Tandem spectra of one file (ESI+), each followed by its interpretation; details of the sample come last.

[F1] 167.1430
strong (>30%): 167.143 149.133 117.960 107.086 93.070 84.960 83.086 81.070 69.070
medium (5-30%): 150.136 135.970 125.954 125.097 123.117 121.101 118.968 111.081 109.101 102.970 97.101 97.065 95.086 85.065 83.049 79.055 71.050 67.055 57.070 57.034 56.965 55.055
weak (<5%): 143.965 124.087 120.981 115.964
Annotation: Ion formula C11H19O+; adduct and structure open. Confidence 1.00. Retention 7.0 min.
Peaks: 55.055 C4H7+; 57.034 C3H5O+; 57.070 C4H9+; 67.055 C5H7+; 69.070 C5H9+ loss of C6H10O; 71.050 C4H7O+ loss of C7H12; 79.055 C6H7+ loss of C5H12O; 81.070 C6H9+ loss of C5H10O; 83.049 C5H7O+ loss of C6H12; 83.086 C6H11+ loss of C5H8O; 85.065 C5H9O+ loss of C6H10; 93.070 C7H9+ loss of C4H10O; 95.086 C7H11+ loss of C4H8O; 97.065 C6H9O+ loss of C5H10; 97.101 C7H13+ loss of C4H6O; 107.086 C8H11+ loss of C3H8O; 109.101 C8H13+ loss of C3H6O; 111.081 C7H11O+ loss of C4H8; 121.101 C9H13+ loss of C2H6O; 123.117 C9H15+ loss of C2H4O; 125.097 C8H13O+ loss of C3H6; 149.133 C11H17+ loss of H2O; 167.143 precursor

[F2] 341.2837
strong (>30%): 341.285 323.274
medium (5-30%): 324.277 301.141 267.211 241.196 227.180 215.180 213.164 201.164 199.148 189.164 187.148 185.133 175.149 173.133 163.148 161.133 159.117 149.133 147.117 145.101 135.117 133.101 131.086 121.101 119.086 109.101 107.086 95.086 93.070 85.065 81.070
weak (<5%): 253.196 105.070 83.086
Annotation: Ion formula C24H37O+; adduct and structure open. Class: Steroids and steroid derivatives. Possibly formed in the source. Confidence 1.00. Retention 6.8 min.
Peaks: 81.070 C6H9+; 83.086 C6H11+; 85.065 C5H9O+; 93.070 C7H9+; 95.086 C7H11+; 105.070 C8H9+; 107.086 C8H11+; 109.101 C8H13+; 119.086 C9H11+; 121.101 C9H13+; 131.086 C10H11+; 133.101 C10H13+; 135.117 C10H15+; 145.101 C11H13+; 147.117 C11H15+; 149.133 C11H17+; 159.117 C12H15+; 161.133 C12H17+; 163.148 C12H19+; 173.133 C13H17+; 175.149 C13H19+; 185.133 C14H17+; 187.148 C14H19+; 189.164 C14H21+; 199.148 C15H19+; 201.164 C15H21+; 213.164 C16H21+; 215.180 C16H23+; 227.180 C17H23+; 241.196 C18H25+; 253.196 C19H25+ loss of C5H12O; 267.211 C20H27+ loss of C4H10O; 323.274 C24H35+ loss of H2O; 341.285 precursor

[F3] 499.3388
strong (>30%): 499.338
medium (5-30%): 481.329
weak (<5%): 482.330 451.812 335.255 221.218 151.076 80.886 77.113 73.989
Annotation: Ion C29H48NaO5+, likely [M+Na]+ of C29H48O5; structure open. Class: Prenol lipids. Confidence 0.94. Retention 6.9 min.
Peaks: 151.076 C9H11O2+; 335.255 C19H36NaO3+; 481.329 C29H46NaO4+ loss of H2O; 499.338 precursor
Chance of each structure for C29H48O5 [M+Na]+: CC1=C(C)C(=O)C(CCC(C)(O)CCCC(C)CCCC(C)CCCC(C)C(=O)O)=C(C)C1=O 0.21; Cc1c(C)c2c(c(C)c1O)CCC(C)(CCCC(C)CCCC(C)(O)CCCC(C)C(=O)O)O2 (in silico) 0.09; none of these 0.70

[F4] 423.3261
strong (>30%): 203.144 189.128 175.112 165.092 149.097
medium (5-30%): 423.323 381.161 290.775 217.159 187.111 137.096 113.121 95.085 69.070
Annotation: Precursor ion composition C29H43O2+; no structure assigned. Retention 6.9 min.
Peaks: 69.070 C5H9+; 95.085 C7H11+; 137.096 C9H13O+; 149.097 C10H13O+; 165.092 C10H13O2+; 175.112 C12H15O+; 187.111 C13H15O+; 189.128 C13H17O+; 203.144 C14H19O+; 217.159 C15H21O+; 423.323 precursor

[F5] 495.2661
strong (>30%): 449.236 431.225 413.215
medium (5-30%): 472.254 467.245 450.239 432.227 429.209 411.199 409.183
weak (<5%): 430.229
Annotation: No confident match or formula. Retention 6.7 min.

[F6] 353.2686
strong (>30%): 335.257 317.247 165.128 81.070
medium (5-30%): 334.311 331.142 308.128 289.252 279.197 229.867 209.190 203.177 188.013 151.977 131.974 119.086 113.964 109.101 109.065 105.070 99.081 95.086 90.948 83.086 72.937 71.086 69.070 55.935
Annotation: Ion formula C21H37O4+; adduct and structure open. Confidence 0.95. Retention 6.8 min.
Peaks: 69.070 C5H9+; 71.086 C5H11+; 81.070 C6H9+; 83.086 C6H11+; 95.086 C7H11+; 99.081 C6H11O+; 105.070 C8H9+; 109.065 C7H9O+; 109.101 C8H13+; 119.086 C9H11+; 165.128 C11H17O+; 209.190 C14H25O+; 279.197 C17H27O3+ loss of C4H10O; 289.252 C20H33O+ loss of CH2O2 + H2O; 317.247 C21H33O2+ loss of 2 H2O; 335.257 C21H35O3+ loss of H2O

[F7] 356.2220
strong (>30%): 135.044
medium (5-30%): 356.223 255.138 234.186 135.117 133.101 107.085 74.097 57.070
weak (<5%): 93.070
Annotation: Ion formula C22H30NO3+; adduct and structure open. Class: Benzodioxoles. Confidence 1.00. Retention 6.7 min.
Peaks: 57.070 C4H9+; 74.097 C4H12N+; 93.070 C7H9+; 107.085 C8H11+; 133.101 C10H13+; 135.044 C8H7O2+; 135.117 C10H15+; 234.186 C15H24NO+; 255.138 C17H19O2+; 356.223 precursor

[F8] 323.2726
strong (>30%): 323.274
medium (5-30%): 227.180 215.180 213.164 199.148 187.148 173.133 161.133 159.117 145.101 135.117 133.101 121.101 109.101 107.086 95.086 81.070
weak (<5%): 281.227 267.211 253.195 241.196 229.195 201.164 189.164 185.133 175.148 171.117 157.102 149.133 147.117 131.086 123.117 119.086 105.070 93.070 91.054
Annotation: Ion formula C24H35+; adduct and structure open. Confidence 0.94. Retention 6.7 min.
Peaks: 81.070 C6H9+; 91.054 C7H7+; 93.070 C7H9+; 95.086 C7H11+; 105.070 C8H9+; 107.086 C8H11+; 109.101 C8H13+; 119.086 C9H11+; 121.101 C9H13+; 123.117 C9H15+; 131.086 C10H11+; 133.101 C10H13+; 135.117 C10H15+; 145.101 C11H13+; 147.117 C11H15+; 149.133 C11H17+; 157.102 C12H13+; 159.117 C12H15+; 161.133 C12H17+; 171.117 C13H15+; 173.133 C13H17+; 175.148 C13H19+; 185.133 C14H17+; 187.148 C14H19+; 189.164 C14H21+; 199.148 C15H19+; 201.164 C15H21+; 213.164 C16H21+; 215.180 C16H23+; 227.180 C17H23+ loss of C7H12; 229.195 C17H25+ loss of C7H10; 241.196 C18H25+ loss of C6H10; 253.195 C19H25+ loss of C5H10; 267.211 C20H27+ loss of C4H8; 281.227 C21H29+ loss of C3H6; 323.274 precursor

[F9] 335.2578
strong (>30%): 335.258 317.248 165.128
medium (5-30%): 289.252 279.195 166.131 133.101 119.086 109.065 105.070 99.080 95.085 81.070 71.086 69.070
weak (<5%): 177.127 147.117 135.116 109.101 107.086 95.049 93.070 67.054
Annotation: Ion formula C21H35O3+; adduct and structure open. Confidence 0.99. Retention 6.8 min.
Peaks: 67.054 C5H7+; 69.070 C5H9+; 71.086 C5H11+; 81.070 C6H9+; 95.049 C6H7O+; 95.085 C7H11+; 99.080 C6H11O+; 105.070 C8H9+; 107.086 C8H11+; 109.065 C7H9O+; 109.101 C8H13+; 119.086 C9H11+; 133.101 C10H13+; 147.117 C11H15+; 165.128 C11H17O+; 279.195 C17H27O3+ loss of C4H8; 289.252 C20H33O+ loss of CH2O2; 317.248 C21H33O2+ loss of H2O; 335.258 precursor

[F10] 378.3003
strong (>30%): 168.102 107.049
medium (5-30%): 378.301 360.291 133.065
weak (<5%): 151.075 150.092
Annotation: Ion formula C23H40NO3+; adduct and structure open. Class: Benzene and substituted derivatives. Confidence 1.00. Retention 6.6 min.
Peaks: 107.049 C7H7O+; 133.065 C9H9O+; 168.102 C9H14NO2+; 360.291 C23H38NO2+ loss of H2O; 378.301 precursor

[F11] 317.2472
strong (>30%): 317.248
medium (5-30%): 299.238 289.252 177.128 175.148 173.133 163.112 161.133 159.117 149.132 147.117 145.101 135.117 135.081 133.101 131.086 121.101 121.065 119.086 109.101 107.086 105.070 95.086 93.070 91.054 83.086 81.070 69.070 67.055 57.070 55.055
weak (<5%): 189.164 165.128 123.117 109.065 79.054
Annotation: Ion formula C21H33O2+; adduct and structure open. Confidence 0.99. Possibly an in-source product of F6. Retention 6.8 min.
Peaks: 55.055 C4H7+; 57.070 C4H9+; 67.055 C5H7+; 69.070 C5H9+; 79.054 C6H7+; 81.070 C6H9+; 83.086 C6H11+; 91.054 C7H7+; 93.070 C7H9+; 95.086 C7H11+; 105.070 C8H9+; 107.086 C8H11+; 109.065 C7H9O+; 109.101 C8H13+; 119.086 C9H11+; 121.065 C8H9O+; 121.101 C9H13+; 123.117 C9H15+; 131.086 C10H11+; 133.101 C10H13+; 135.081 C9H11O+; 135.117 C10H15+; 145.101 C11H13+; 147.117 C11H15+; 149.132 C11H17+; 159.117 C12H15+; 161.133 C12H17+; 163.112 C11H15O+; 165.128 C11H17O+; 173.133 C13H17+; 175.148 C13H19+; 177.128 C12H17O+; 189.164 C14H21+; 289.252 C20H33O+ loss of CO; 299.238 C21H31O+ loss of H2O; 317.248 precursor

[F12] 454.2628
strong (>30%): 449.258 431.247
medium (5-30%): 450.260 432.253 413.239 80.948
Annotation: Unknown. Retention 6.9 min.

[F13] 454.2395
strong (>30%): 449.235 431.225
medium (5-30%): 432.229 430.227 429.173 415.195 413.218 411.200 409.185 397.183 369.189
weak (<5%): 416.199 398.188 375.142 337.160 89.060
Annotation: Not annotated. Retention 6.7 min.

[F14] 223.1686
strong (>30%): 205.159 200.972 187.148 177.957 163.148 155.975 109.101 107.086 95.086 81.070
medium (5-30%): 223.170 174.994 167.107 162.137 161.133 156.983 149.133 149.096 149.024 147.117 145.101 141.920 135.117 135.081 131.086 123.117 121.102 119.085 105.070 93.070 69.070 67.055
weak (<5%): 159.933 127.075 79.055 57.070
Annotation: Ion formula C14H23O2+; adduct and structure open. Confidence 1.00. Retention 6.7 min.
Peaks: 57.070 C4H9+; 67.055 C5H7+; 69.070 C5H9+; 79.055 C6H7+; 81.070 C6H9+; 93.070 C7H9+; 95.086 C7H11+; 105.070 C8H9+; 107.086 C8H11+; 109.101 C8H13+; 119.085 C9H11+; 121.102 C9H13+; 123.117 C9H15+; 127.075 C7H11O2+ loss of C7H12; 135.081 C9H11O+ loss of C5H12O; 135.117 C10H15+ loss of C4H8O2; 145.101 C11H13+ loss of C3H10O2; 147.117 C11H15+ loss of C3H8O2; 149.096 C10H13O+ loss of C4H10O; 149.133 C11H17+ loss of C3H6O2; 161.133 C12H17+ loss of C2H6O2; 163.148 C12H19+ loss of C2H4O2; 167.107 C10H15O2+ loss of C4H8; 187.148 C14H19+ loss of 2 H2O; 205.159 C14H21O+ loss of H2O; 223.170 precursor
Chance of each structure for C14H22O2 [M+H]+: CC12CCC3CCCCC3(C)C1CC(=O)O2 0.12; 13-ethyl-1-oxacyclotrideca-6,9-dien-2-one, CCC1CCC=CCC=CCCCC(=O)O1 0.06; 2,6,6-trimethyl-8-oxatricyclo[5.4.1.01,5]dodecan-9-one, CC1CCC2C(C)(C)C3CC12CCC(=O)O3 0.05; none of these 0.77

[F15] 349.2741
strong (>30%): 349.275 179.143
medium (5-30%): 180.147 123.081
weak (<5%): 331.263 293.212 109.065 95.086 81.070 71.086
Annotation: Ion formula C22H37O3+; adduct and structure open. Confidence 1.00. Retention 7.0 min.
Peaks: 123.081 C8H11O+; 179.143 C12H19O+; 331.263 C22H35O2+ loss of H2O; 349.275 precursor

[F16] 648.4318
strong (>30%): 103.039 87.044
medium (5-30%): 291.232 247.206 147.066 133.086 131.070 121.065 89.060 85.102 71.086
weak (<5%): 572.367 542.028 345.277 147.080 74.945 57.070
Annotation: Ion C33H62NO11+, likely [M+NH4]+ of C33H58O11; structure open. Class: Phenol ethers. Confidence 0.97. Retention 6.9 min.
Peaks: 57.070 C4H9+; 71.086 C5H11+; 85.102 C6H13+; 87.044 C4H7O2+; 89.060 C4H9O2+; 103.039 C4H7O3+; 121.065 C8H9O+; 131.070 C6H11O3+; 133.086 C6H13O3+; 147.066 C6H11O4+; 147.080 C10H11O+; 247.206 C17H27O+; 291.232 C19H31O2+
Chance of each structure for C33H58O11 [M+NH4]+: CCCCCCCCCc1ccc(OCCOCCOCCOCCOCCOCCOCCOCCOCC(=O)O)cc1 (in silico) 0.11; CCC(C)CCC(CC)c1ccc(OCCOCCOCCOCCOCCOCCOCCOCCOCC(=O)O)cc1 0.05; none of these 0.84

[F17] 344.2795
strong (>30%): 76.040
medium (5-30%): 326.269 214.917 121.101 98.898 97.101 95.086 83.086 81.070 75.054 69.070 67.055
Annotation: Ion formula C19H38NO4+; adduct and structure open. Class: Carboxylic acids and derivatives. Confidence 1.00. Retention 6.8 min.
Peaks: 67.055 C5H7+; 69.070 C5H9+; 76.040 C2H6NO2+; 81.070 C6H9+; 83.086 C6H11+; 95.086 C7H11+; 97.101 C7H13+; 121.101 C9H13+; 326.269 C19H36NO3+ loss of H2O

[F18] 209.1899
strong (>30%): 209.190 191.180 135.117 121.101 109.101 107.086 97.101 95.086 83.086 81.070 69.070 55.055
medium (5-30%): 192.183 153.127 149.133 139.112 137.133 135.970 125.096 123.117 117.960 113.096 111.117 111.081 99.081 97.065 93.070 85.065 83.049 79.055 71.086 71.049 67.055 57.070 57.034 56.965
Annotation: Ion formula C14H25O+; adduct and structure open. Confidence 1.00. Retention 7.0 min.
Peaks: 55.055 C4H7+; 57.034 C3H5O+; 57.070 C4H9+; 67.055 C5H7+; 69.070 C5H9+; 71.049 C4H7O+; 71.086 C5H11+; 79.055 C6H7+; 81.070 C6H9+; 83.049 C5H7O+; 83.086 C6H11+; 85.065 C5H9O+; 93.070 C7H9+; 95.086 C7H11+; 97.065 C6H9O+; 97.101 C7H13+; 99.081 C6H11O+; 107.086 C8H11+; 109.101 C8H13+; 111.081 C7H11O+ loss of C7H14; 111.117 C8H15+ loss of C6H10O; 113.096 C7H13O+ loss of C7H12; 121.101 C9H13+ loss of C5H12O; 123.117 C9H15+ loss of C5H10O; 125.096 C8H13O+ loss of C6H12; 135.117 C10H15+ loss of C4H10O; 137.133 C10H17+ loss of C4H8O; 139.112 C9H15O+ loss of C5H10; 149.133 C11H17+ loss of C3H8O; 153.127 C10H17O+ loss of C4H8; 191.180 C14H23+ loss of H2O; 209.190 precursor

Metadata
Species: Homo sapiens
Acquired on: Q Exactive
Study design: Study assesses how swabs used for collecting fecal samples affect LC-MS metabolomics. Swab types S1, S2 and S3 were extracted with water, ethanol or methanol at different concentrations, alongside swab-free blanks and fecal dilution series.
Run details: method: C18 RP-UHPLC Q Exactive positive; material: feces
Data set: Mass Spectrometric Assessment of Swabs Used for Sample Collection
Accession: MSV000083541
